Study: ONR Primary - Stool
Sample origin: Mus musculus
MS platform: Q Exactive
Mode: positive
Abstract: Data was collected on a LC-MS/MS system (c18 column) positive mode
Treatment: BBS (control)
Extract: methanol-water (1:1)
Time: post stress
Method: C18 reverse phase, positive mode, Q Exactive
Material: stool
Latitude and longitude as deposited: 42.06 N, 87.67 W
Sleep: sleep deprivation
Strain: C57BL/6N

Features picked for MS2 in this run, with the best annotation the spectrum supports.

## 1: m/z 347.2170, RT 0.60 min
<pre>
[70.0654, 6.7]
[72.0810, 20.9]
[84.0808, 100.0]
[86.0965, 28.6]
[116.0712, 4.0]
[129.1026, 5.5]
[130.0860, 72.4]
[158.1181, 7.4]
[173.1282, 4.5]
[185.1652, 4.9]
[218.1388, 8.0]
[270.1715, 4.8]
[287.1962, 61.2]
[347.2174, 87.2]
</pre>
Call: Likely formula C16H30N2O6 ([M+H]+, ion C16H31N2O6+). Class: Carboxylic acids and derivatives. Estimated probability 0.72.
Assigned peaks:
- m/z 347.2174 C16H31N2O6+ (precursor)
- m/z 287.1962 C14H27N2O4+ loss of C2H4O2
- m/z 218.1388 C10H20NO4+
- m/z 185.1652 C10H21N2O+
- m/z 173.1282 C8H17N2O2+
- m/z 158.1181 C8H16NO2+
- m/z 130.0860 C6H12NO2+
- m/z 129.1026 C6H13N2O+
- m/z 116.0712 C5H10NO2+
- m/z 86.0965 C5H12N+
- m/z 84.0808 C5H10N+
- m/z 72.0810 C4H10N+
- m/z 70.0654 C4H8N+

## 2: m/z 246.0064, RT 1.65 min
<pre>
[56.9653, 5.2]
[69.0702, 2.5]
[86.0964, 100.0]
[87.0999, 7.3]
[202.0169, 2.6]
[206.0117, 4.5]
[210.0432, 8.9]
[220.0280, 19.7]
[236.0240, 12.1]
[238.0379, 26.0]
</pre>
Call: Unassigned.

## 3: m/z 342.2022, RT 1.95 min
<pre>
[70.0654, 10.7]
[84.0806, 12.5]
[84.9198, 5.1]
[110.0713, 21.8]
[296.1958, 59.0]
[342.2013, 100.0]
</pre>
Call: Best ion formula, uncertain: C16H28N3O5+. Estimated probability 0.64.
Assigned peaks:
- m/z 342.2013 C16H28N3O5+ (precursor)
- m/z 296.1958 C15H26N3O3+ loss of CH2O2
- m/z 110.0713 C5H8N3+
- m/z 84.0806 C5H10N+
- m/z 70.0654 C4H8N+
